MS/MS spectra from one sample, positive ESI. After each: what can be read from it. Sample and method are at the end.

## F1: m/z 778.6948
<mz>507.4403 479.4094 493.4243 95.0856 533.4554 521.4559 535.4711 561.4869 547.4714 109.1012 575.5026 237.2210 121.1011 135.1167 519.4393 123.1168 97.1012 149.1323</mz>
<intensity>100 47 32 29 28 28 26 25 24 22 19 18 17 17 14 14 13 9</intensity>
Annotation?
Ion C48H92NO6+, likely [M+NH4]+ of C48H88O6; structure open. Eluted at 68.5 min.
Peaks: 95.0856: C7H11+; 97.1012: C7H13+; 109.1012: C8H13+; 121.1011: C9H13+; 123.1168: C9H15+; 135.1167: C10H15+; 149.1323: C11H17+; 237.2210: C16H29O+; 479.4094: C30H55O4+; 493.4243: C31H57O4+; 507.4403: C32H59O4+; 519.4393: C33H59O4+; 521.4559: C33H61O4+; 533.4554: C34H61O4+; 535.4711: C34H63O4+; 547.4714: C35H63O4+; 561.4869: C36H65O4+; 575.5026: C37H67O4+

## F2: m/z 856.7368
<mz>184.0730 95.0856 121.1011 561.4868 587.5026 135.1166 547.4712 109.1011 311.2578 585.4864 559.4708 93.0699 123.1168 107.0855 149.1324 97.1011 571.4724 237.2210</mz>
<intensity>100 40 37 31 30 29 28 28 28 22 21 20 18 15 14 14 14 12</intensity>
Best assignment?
Level 3: TG 51:5 | C54H94O6 | [M+NH4]+. Eluted at 69.4 min.
Peaks: 93.0699: C7H9+; 95.0856: C7H11+; 97.1011: C7H13+; 107.0855: C8H11+; 109.1011: C8H13+; 121.1011: C9H13+; 123.1168: C9H15+; 135.1166: C10H15+; 149.1324: C11H17+; 237.2210: C16H29O+; 311.2578: C19H35O3+; 547.4712: C35H63O4+; 559.4708: C36H63O4+; 561.4868: C36H65O4+; 571.4724: C37H63O4+; 585.4864: C38H65O4+; 587.5026: C38H67O4+

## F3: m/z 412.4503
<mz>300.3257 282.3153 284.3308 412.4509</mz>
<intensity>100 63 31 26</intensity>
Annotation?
Ion C27H58NO+, likely [M]+ of C27H58NO; structure open. Eluted at 67.1 min.
Peaks: 282.3153: C19H40N+; 284.3308: C19H42N+; 300.3257: C19H42NO+; 412.4509: precursor

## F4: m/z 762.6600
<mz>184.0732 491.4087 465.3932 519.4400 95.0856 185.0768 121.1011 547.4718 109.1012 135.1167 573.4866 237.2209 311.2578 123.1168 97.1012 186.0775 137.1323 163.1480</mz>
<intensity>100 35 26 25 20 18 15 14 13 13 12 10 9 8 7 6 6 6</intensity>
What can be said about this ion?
Lipid: TG 44:3 (C47H84O6, [M+NH4]+). Eluted at 67.0 min.
Peaks: 95.0856: C7H11+; 97.1012: C7H13+; 109.1012: C8H13+; 121.1011: C9H13+; 123.1168: C9H15+; 135.1167: C10H15+; 137.1323: C10H17+; 163.1480: C12H19+; 237.2209: C16H29O+; 311.2578: C19H35O3+; 465.3932: C29H53O4+; 491.4087: C31H55O4+; 519.4400: C33H59O4+; 547.4718: C35H63O4+; 573.4866: C37H65O4+

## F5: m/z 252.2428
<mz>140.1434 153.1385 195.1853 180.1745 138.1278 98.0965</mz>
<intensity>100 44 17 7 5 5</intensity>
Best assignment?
Ion C15H30N3+, likely [M+H]+ of C15H29N3; structure open. Eluted at 67.7 min.
Peaks: 98.0965: C6H12N+; 138.1278: C9H16N+; 140.1434: C9H18N+; 153.1385: C9H17N2+ loss of C6H13N; 180.1745: C12H22N+ loss of C3H8N2; 195.1853: C12H23N2+ loss of C3H7N

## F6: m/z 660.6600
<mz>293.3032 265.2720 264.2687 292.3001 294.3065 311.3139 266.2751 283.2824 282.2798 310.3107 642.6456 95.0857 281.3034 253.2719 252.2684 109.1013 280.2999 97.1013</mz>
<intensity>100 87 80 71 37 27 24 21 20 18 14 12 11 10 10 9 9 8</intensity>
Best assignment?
[M+H-H2O]+ of Cer 44:1;O2, C44H87NO3 (rule-based lipid annotation). Eluted at 65.9 min.
Peaks: 95.0857: C7H11+; 97.1013: C7H13+; 109.1013: C8H13+; 252.2684: C17H34N+; 264.2687: C18H34N+; 280.2999: C19H38N+; 282.2798: C18H36NO+; 292.3001: C20H38N+; 310.3107: C20H40NO+

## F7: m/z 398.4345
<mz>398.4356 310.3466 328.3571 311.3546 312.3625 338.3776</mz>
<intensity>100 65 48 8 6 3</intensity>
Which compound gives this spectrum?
Composition C26H56NO+; not identified further. Eluted at 66.6 min.
Peaks: 310.3466: C21H44N+ loss of C5H12O; 312.3625: C21H46N+ loss of C5H10O; 328.3571: C21H46NO+ loss of C5H10; 338.3776: C23H48N+ loss of C3H8O; 398.4356: precursor

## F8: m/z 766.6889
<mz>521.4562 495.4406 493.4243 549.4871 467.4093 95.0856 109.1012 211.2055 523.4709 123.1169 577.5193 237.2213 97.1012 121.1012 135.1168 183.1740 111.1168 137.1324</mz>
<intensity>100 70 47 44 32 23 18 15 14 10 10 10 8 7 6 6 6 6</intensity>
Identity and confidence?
Level 3: TG 44:1 | C47H88O6 | [M+NH4]+. Sum composition; the individual chains are not resolved. Eluted at 68.9 min.
Peaks: 95.0856: C7H11+; 97.1012: C7H13+; 109.1012: C8H13+; 111.1168: C8H15+; 121.1012: C9H13+; 123.1169: C9H15+; 135.1168: C10H15+; 137.1324: C10H17+; 183.1740: C12H23O+; 211.2055: C14H27O+; 237.2213: C16H29O+; 467.4093: C29H55O4+; 493.4243: C31H57O4+; 495.4406: C31H59O4+; 521.4562: C33H61O4+; 523.4709: C33H63O4+; 549.4871: C35H65O4+; 577.5193: C37H69O4+

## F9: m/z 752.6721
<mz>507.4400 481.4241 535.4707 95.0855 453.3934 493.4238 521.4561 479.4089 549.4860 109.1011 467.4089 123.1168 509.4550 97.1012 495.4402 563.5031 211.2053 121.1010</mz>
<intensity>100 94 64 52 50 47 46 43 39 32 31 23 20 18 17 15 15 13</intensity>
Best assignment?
[M+NH4]+ of TG 43:1, C46H86O6 (rule-based lipid annotation). Only the total of carbons and double bonds is known. Eluted at 68.3 min.
Peaks: 95.0855: C7H11+; 97.1012: C7H13+; 109.1011: C8H13+; 121.1010: C9H13+; 123.1168: C9H15+; 211.2053: C14H27O+; 453.3934: C28H53O4+; 467.4089: C29H55O4+; 479.4089: C30H55O4+; 481.4241: C30H57O4+; 493.4238: C31H57O4+; 495.4402: C31H59O4+; 507.4400: C32H59O4+; 509.4550: C32H61O4+; 521.4561: C33H61O4+; 535.4707: C34H63O4+; 549.4860: C35H65O4+; 563.5031: C36H67O4+

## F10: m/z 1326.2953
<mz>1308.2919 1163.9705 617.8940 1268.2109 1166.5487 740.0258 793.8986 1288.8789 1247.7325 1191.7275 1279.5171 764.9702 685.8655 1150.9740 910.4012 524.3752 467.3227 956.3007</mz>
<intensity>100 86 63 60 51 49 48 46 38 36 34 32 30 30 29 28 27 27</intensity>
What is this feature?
Unassigned. Eluted at 66.0 min.

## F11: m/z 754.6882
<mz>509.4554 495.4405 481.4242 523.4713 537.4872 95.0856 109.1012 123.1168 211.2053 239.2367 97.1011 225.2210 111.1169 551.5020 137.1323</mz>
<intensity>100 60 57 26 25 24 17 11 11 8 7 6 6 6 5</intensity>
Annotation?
Lipid: TG 43:0 (C46H88O6, [M+NH4]+). Only the total of carbons and double bonds is known. Eluted at 69.3 min.
Peaks: 95.0856: C7H11+; 97.1011: C7H13+; 109.1012: C8H13+; 111.1169: C8H15+; 123.1168: C9H15+; 137.1323: C10H17+; 211.2053: C14H27O+; 225.2210: C15H29O+; 239.2367: C16H31O+; 481.4242: C30H57O4+; 495.4405: C31H59O4+; 509.4554: C32H61O4+; 523.4713: C33H63O4+; 537.4872: C34H65O4+; 551.5020: C35H67O4+

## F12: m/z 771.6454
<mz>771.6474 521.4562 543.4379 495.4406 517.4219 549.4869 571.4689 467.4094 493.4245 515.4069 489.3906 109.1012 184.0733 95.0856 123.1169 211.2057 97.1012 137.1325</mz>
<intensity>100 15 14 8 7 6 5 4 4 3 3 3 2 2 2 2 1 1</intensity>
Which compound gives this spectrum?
Best ion formula, uncertain: C47H88NaO6+. Eluted at 68.8 min.
Peaks: 95.0856: C7H11+; 97.1012: C7H13+; 109.1012: C8H13+; 123.1169: C9H15+; 137.1325: C10H17+; 184.0733: C9H12O4+•; 211.2057: C14H27O+; 515.4069: C31H56NaO4+; 543.4379: C33H60NaO4+; 571.4689: C35H64NaO4+; 771.6474: precursor

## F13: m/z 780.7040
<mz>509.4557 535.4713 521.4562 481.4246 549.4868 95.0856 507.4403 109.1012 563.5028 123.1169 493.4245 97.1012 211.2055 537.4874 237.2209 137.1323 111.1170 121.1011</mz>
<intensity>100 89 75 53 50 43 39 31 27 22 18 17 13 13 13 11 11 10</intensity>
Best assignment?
Level 3: TG 45:1 | C48H90O6 | [M+NH4]+. Sum composition; the individual chains are not resolved. Eluted at 69.2 min.
Peaks: 95.0856: C7H11+; 97.1012: C7H13+; 109.1012: C8H13+; 111.1170: C8H15+; 121.1011: C9H13+; 123.1169: C9H15+; 137.1323: C10H17+; 211.2055: C14H27O+; 237.2209: C16H29O+; 481.4246: C30H57O4+; 493.4245: C31H57O4+; 507.4403: C32H59O4+; 509.4557: C32H61O4+; 521.4562: C33H61O4+; 535.4713: C34H63O4+; 537.4874: C34H65O4+; 549.4868: C35H65O4+; 563.5028: C36H67O4+

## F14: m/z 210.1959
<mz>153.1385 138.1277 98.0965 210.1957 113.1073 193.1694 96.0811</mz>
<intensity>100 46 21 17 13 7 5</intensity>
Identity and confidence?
Ion C12H24N3+, likely [M+H]+ of C12H23N3; structure open. Eluted at 66.2 min.
Peaks: 96.0811: C6H10N+; 98.0965: C6H12N+; 113.1073: C6H13N2+ loss of C6H11N; 138.1277: C9H16N+ loss of C3H8N2; 153.1385: C9H17N2+ loss of C3H7N; 193.1694: C12H21N2+ loss of NH3; 210.1957: precursor

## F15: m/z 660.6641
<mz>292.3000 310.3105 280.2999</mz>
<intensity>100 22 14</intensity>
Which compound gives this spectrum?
Composition C44H86NO2+; not identified further. Eluted at 67.3 min.
Peaks: 280.2999: C19H38N+; 292.3000: C20H38N+; 310.3105: C20H40NO+

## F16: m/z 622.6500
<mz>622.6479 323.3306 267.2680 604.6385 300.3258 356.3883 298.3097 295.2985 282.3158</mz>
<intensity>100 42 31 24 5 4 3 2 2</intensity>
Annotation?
Best ion formula, uncertain: C41H84NO2+. Eluted at 67.1 min.
Peaks: 267.2680: C18H35O+; 282.3158: C19H40N+; 295.2985: C20H39O+; 298.3097: C19H40NO+; 300.3258: C19H42NO+; 323.3306: C22H43O+; 356.3883: C23H50NO+; 604.6385: C41H82NO+ loss of H2O; 622.6479: precursor

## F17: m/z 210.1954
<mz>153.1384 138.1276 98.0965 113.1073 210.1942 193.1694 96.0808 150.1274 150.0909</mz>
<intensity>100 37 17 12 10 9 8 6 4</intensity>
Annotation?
Ion C12H24N3+, likely [M+H]+ of C12H23N3; structure open. Eluted at 69.3 min.
Peaks: 96.0808: C6H10N+; 98.0965: C6H12N+; 113.1073: C6H13N2+ loss of C6H11N; 138.1276: C9H16N+ loss of C3H8N2; 150.1274: C10H16N+ loss of C2H8N2; 153.1384: C9H17N2+ loss of C3H7N; 193.1694: C12H21N2+ loss of NH3; 210.1942: precursor

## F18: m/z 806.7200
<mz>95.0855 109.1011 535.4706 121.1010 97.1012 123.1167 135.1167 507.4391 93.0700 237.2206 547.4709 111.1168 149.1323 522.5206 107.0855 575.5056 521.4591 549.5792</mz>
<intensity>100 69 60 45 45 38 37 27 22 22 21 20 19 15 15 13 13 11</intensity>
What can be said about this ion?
Level 3: TG 47:2 | C50H92O6 | [M+NH4]+. Only the total of carbons and double bonds is known. Eluted at 69.3 min.
Peaks: 93.0700: C7H9+; 95.0855: C7H11+; 97.1012: C7H13+; 107.0855: C8H11+; 109.1011: C8H13+; 111.1168: C8H15+; 121.1010: C9H13+; 123.1167: C9H15+; 135.1167: C10H15+; 149.1323: C11H17+; 237.2206: C16H29O+; 507.4391: C32H59O4+; 521.4591: C33H61O4+; 522.5206: C34H68NO2+; 535.4706: C34H63O4+; 547.4709: C35H63O4+; 575.5056: C37H67O4+

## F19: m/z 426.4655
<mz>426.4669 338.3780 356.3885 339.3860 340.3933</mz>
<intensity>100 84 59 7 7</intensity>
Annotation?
Composition C28H60NO+; not identified further. Eluted at 68.4 min.
Peaks: 338.3780: C23H48N+ loss of C5H12O; 340.3933: C23H50N+ loss of C5H10O; 356.3885: C23H50NO+ loss of C5H10; 426.4669: precursor

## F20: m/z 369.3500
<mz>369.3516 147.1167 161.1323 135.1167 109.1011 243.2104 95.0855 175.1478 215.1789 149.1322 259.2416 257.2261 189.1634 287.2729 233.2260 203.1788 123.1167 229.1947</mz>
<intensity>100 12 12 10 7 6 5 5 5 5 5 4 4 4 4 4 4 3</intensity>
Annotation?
Composition C27H45+; not identified further. Eluted at 68.2 min.
Peaks: 95.0855: C7H11+; 109.1011: C8H13+; 123.1167: C9H15+; 135.1167: C10H15+; 147.1167: C11H15+; 149.1322: C11H17+; 161.1323: C12H17+; 175.1478: C13H19+; 189.1634: C14H21+; 203.1788: C15H23+; 215.1789: C16H23+; 229.1947: C17H25+; 233.2260: C17H29+; 243.2104: C18H27+; 257.2261: C19H29+; 259.2416: C19H31+; 287.2729: C21H35+ loss of C6H10; 369.3516: precursor

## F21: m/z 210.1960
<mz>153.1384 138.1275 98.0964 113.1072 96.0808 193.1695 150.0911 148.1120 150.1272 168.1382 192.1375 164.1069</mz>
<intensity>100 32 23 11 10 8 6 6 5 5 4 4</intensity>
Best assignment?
Ion C12H24N3+, likely [M+H]+ of C12H23N3; structure open. Eluted at 67.2 min.
Peaks: 96.0808: C6H10N+; 98.0964: C6H12N+; 113.1072: C6H13N2+ loss of C6H11N; 138.1275: C9H16N+ loss of C3H8N2; 150.1272: C10H16N+ loss of C2H8N2; 153.1384: C9H17N2+ loss of C3H7N; 193.1695: C12H21N2+ loss of NH3

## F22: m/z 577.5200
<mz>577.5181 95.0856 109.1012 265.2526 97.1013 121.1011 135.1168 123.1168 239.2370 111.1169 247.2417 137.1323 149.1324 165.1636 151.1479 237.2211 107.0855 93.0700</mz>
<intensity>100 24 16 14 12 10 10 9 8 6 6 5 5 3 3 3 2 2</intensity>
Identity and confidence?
Composition C37H69O4+; not identified further. Class: Glycerolipids. Eluted at 69.3 min.
Peaks: 93.0700: C7H9+; 95.0856: C7H11+; 97.1013: C7H13+; 107.0855: C8H11+; 109.1012: C8H13+; 111.1169: C8H15+; 121.1011: C9H13+; 123.1168: C9H15+; 135.1168: C10H15+; 137.1323: C10H17+; 149.1324: C11H17+; 151.1479: C11H19+; 165.1636: C12H21+; 237.2211: C16H29O+; 239.2370: C16H31O+; 247.2417: C18H31+; 265.2526: C18H33O+; 577.5181: precursor

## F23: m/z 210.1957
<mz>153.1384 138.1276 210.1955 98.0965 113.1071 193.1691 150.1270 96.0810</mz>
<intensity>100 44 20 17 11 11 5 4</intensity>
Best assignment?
Ion C12H24N3+, likely [M+H]+ of C12H23N3; structure open. Eluted at 68.2 min.
Peaks: 96.0810: C6H10N+; 98.0965: C6H12N+; 113.1071: C6H13N2+ loss of C6H11N; 138.1276: C9H16N+ loss of C3H8N2; 150.1270: C10H16N+ loss of C2H8N2; 153.1384: C9H17N2+ loss of C3H7N; 193.1691: C12H21N2+ loss of NH3; 210.1955: precursor

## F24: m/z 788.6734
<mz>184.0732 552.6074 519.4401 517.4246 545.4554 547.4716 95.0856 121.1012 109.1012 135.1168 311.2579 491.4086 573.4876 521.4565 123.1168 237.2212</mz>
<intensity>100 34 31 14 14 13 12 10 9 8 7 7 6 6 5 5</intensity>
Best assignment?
Formula only (level 4): ion C49H90NO6+; adduct uncertain. Eluted at 67.8 min.
Peaks: 95.0856: C7H11+; 109.1012: C8H13+; 121.1012: C9H13+; 123.1168: C9H15+; 135.1168: C10H15+; 184.0732: C9H12O4+•; 237.2212: C16H29O+; 311.2579: C19H35O3+; 491.4086: C31H55O4+; 517.4246: C33H57O4+; 519.4401: C33H59O4+; 521.4565: C33H61O4+; 545.4554: C35H61O4+; 547.4716: C35H63O4+; 552.6074: C37H78NO+; 573.4876: C37H65O4+

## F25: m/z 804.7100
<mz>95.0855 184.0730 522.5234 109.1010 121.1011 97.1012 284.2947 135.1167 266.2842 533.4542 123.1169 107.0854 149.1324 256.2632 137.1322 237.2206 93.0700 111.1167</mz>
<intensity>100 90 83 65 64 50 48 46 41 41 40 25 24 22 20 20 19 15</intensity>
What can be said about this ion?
The ion is best explained as C50H94NO6+. Eluted at 68.6 min.
Peaks: 93.0700: C7H9+; 95.0855: C7H11+; 97.1012: C7H13+; 107.0854: C8H11+; 109.1010: C8H13+; 111.1167: C8H15+; 121.1011: C9H13+; 123.1169: C9H15+; 135.1167: C10H15+; 137.1322: C10H17+; 149.1324: C11H17+; 184.0730: C9H12O4+•; 237.2206: C16H29O+; 256.2632: C16H34NO+; 266.2842: C18H36N+; 284.2947: C18H38NO+; 522.5234: C34H68NO2+; 533.4542: C34H61O4+

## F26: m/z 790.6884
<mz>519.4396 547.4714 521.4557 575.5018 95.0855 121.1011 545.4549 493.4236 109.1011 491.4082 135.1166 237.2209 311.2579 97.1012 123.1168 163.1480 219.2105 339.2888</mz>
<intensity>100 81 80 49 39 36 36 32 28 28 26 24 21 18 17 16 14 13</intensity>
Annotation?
Level 3: TG 46:3 | C49H88O6 | [M+NH4]+. Eluted at 68.5 min.
Peaks: 95.0855: C7H11+; 97.1012: C7H13+; 109.1011: C8H13+; 121.1011: C9H13+; 123.1168: C9H15+; 135.1166: C10H15+; 163.1480: C12H19+; 219.2105: C16H27+; 237.2209: C16H29O+; 311.2579: C19H35O3+; 339.2888: C21H39O3+; 491.4082: C31H55O4+; 493.4236: C31H57O4+; 519.4396: C33H59O4+; 521.4557: C33H61O4+; 545.4549: C35H61O4+; 547.4714: C35H63O4+; 575.5018: C37H67O4+

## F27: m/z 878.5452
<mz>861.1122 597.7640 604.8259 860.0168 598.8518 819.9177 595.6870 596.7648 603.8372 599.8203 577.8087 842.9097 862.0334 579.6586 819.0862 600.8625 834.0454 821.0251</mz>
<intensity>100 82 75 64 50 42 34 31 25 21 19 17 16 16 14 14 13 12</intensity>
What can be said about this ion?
No annotation. Eluted at 69.0 min.

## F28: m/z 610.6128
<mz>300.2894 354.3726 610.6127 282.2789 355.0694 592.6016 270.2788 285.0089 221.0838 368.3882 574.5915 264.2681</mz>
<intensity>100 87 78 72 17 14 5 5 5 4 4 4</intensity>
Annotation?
[M+H]+ of Cer 39:0;O2, C39H79NO3. Eluted at 66.5 min.
Peaks: 264.2681: C18H34N+; 270.2788: C17H36NO+; 282.2789: C18H36NO+; 300.2894: C18H38NO2+; 354.3726: C23H48NO+; 368.3882: C24H50NO+; 574.5915: C39H76NO+ loss of 2 H2O; 592.6016: C39H78NO2+ loss of H2O; 610.6127: precursor

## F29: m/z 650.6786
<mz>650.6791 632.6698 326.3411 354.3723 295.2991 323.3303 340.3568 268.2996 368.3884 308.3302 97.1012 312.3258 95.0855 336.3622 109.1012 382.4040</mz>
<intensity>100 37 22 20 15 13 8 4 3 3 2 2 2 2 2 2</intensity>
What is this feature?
Best ion formula, uncertain: C43H88NO2+. Eluted at 68.1 min.
Peaks: 95.0855: C7H11+; 97.1012: C7H13+; 109.1012: C8H13+; 268.2996: C18H38N+; 295.2991: C20H39O+; 308.3302: C21H42N+; 312.3258: C20H42NO+; 323.3303: C22H43O+; 326.3411: C21H44NO+; 336.3622: C23H46N+; 340.3568: C22H46NO+; 354.3723: C23H48NO+; 368.3884: C24H50NO+; 382.4040: C25H52NO+; 632.6698: C43H86NO+ loss of H2O; 650.6791: precursor

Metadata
Source: Homo sapiens
MS platform: LTQ Orbitrap Velos
Study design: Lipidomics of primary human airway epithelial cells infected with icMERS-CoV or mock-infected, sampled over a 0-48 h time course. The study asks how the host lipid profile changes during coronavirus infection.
Treatment: mock infection
Material: primary human airway epithelial cells
Method: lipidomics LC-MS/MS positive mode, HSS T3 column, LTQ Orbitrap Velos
Time: 48 h
Title: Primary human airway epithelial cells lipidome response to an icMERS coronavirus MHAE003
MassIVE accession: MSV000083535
